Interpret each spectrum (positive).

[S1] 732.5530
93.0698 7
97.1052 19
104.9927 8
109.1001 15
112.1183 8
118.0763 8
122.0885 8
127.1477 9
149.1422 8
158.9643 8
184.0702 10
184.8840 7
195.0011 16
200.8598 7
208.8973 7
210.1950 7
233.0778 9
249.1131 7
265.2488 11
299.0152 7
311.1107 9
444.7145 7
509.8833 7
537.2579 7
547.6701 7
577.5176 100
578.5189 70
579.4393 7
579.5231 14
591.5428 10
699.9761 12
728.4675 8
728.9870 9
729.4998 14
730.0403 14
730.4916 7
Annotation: Peaks explained: 591.5428 C35H76O4P+, 579.4393 C31H64O7P+, 233.0778 C6H18O7P+, 127.1477 C9H19+, 109.1001 C8H13+, 93.0698 C7H9+. The ion is C40H79NO8P+. Confidence 0.96. Elutes at 551 s.

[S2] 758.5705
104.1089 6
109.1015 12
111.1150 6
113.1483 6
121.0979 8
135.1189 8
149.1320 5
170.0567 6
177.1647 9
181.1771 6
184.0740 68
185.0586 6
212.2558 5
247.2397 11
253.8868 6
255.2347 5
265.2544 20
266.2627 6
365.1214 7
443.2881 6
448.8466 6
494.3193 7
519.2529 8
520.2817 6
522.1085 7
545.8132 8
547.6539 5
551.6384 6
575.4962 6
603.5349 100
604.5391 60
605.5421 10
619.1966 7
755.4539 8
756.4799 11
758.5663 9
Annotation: Main product ions: 604.5391 C35H75NO4P+, 603.5349 C39H71O4+. Fragments are those of a phosphatidylcholine. Mass fits PC 34:2, C42H80NO8P, as [M+H]+. Elutes at 531 s.

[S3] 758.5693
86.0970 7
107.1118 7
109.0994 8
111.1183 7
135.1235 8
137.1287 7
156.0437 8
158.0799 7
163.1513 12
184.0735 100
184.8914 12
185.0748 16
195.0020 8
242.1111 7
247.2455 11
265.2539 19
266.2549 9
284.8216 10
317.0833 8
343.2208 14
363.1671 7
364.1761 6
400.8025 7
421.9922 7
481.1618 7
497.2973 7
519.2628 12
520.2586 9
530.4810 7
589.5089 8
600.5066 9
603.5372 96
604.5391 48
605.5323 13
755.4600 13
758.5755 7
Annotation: Assigned ions: 604.5391 C35H75NO4P+, 603.5372 C39H71O4+, 265.2539 C18H33O+, 184.0735 C5H15NO4P+. PC 34:2, C42H80NO8P, [M+H]+; phosphatidylcholine by its class-specific fragments. Sum composition; the individual chains are not resolved. Elutes at 530 s.

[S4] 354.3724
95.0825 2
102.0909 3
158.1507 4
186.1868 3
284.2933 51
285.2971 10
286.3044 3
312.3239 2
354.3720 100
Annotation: Ion C23H48NO+, likely [M+H]+ of C23H47NO; structure open. Confidence 0.98. Elutes at 595 s.
Candidates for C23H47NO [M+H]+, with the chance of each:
0.14 amylamine-C18:0, CCCCCCCCCCCCCCCCCC(=O)NCCCCC
0.10 N-(3-methylbutyl)octadecanamide, CCCCCCCCCCCCCCCCCC(=O)NCCC(C)C
0.76 not listed

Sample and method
Source given for the study: environmental samples
MS platform: maXis
Preparation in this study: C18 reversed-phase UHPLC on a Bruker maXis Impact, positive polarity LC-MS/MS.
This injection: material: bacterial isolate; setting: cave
Data set: Cave Bacteria Metabolic Profiling
